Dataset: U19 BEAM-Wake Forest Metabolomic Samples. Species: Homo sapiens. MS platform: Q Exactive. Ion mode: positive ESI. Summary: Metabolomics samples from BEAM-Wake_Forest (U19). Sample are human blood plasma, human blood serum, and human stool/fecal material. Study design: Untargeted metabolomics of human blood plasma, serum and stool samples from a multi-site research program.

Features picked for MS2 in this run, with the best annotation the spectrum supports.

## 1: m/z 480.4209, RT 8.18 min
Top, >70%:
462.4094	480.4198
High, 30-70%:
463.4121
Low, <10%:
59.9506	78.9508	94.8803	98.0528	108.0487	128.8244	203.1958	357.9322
No annotation.

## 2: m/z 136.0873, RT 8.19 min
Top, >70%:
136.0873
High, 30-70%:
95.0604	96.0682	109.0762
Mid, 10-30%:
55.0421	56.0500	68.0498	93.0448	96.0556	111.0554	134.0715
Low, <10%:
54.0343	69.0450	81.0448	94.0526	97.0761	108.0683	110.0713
Ion formula C7H10N3+; adduct and structure open.

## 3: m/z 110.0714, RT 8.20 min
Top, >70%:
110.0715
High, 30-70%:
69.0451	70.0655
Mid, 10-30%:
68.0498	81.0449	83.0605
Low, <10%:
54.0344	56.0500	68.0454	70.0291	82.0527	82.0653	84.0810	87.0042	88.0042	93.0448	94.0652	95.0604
Main product ions: 93.0448 C5H5N2+, 83.0605 C4H7N2+, 81.0449 C4H5N2+, 70.0655 C4H8N+, 69.0451 C3H5N2+, 68.0498 C4H6N+. Ion formula C5H8N3+; adduct and structure open.

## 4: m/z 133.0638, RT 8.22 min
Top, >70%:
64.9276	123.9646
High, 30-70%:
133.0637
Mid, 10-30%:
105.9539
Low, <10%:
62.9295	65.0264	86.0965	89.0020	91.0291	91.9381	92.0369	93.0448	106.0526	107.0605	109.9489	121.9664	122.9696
Unassigned.

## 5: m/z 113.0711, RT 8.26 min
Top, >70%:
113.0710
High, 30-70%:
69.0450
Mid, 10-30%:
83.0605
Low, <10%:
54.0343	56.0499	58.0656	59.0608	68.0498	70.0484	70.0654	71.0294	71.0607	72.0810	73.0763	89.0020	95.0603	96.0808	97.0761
Ion formula C5H9N2O+; adduct and structure open.

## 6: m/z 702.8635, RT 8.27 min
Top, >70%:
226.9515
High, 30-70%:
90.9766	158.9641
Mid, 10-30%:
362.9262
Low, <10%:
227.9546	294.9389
Unknown.

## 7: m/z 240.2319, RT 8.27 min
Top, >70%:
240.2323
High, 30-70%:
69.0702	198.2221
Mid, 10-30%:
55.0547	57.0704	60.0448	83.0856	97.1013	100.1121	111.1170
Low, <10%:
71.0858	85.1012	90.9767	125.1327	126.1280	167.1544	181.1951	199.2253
Peaks explained: 198.2221 C13H28N+, 69.0702 C5H9+. Ion formula C15H30NO+; adduct and structure open.

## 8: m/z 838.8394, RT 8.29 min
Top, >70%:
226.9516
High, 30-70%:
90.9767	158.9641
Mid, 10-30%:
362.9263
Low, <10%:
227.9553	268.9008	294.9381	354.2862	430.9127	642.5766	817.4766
No confident match or formula.

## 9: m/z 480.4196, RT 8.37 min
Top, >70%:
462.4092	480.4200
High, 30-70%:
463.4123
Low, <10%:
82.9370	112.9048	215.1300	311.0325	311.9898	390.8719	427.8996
Unassigned.

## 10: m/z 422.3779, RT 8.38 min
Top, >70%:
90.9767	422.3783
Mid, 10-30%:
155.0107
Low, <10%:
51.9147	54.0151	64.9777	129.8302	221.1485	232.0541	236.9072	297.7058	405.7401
Not annotated.

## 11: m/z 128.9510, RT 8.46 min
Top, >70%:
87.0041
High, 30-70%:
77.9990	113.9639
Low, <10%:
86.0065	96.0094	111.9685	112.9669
No annotation.

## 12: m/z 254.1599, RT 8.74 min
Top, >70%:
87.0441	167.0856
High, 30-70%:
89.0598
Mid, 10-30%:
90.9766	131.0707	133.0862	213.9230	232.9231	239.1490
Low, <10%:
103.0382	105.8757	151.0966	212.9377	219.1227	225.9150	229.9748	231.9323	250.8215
Ion C10H24NO6+, likely [M+NH4]+ of C10H20O6; structure open.
Ranked candidates for C10H20O6 [M+NH4]+: O=CCOCCOCCOCCOCCO: 0.30; 1,4,7,10,13-pentaoxacyclopentadecan-2-ol, OC1COCCOCCOCCOCCO1: 0.07; methyl 3-[2-[2-(2-hydroxyethoxy)ethoxy]ethoxy]propanoate, COC(=O)CCOCCOCCOCCO: 0.03; something else: 0.60

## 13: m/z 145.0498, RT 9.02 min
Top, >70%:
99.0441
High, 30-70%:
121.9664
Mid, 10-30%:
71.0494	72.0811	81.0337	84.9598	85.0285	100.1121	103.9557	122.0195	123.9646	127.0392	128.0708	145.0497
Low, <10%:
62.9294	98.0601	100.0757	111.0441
Ion formula C6H9O4+; adduct and structure open.

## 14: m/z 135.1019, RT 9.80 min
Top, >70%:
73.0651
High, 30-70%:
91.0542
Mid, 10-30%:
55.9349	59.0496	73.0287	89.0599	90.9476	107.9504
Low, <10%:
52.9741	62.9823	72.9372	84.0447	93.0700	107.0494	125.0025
Fragments: 89.0599 C4H9O2+, 73.0651 C4H9O+, 73.0287 C3H5O2+. Ion C6H15O3+, likely [M+H]+ of C6H14O3; structure open. Class: Organooxygen compounds.
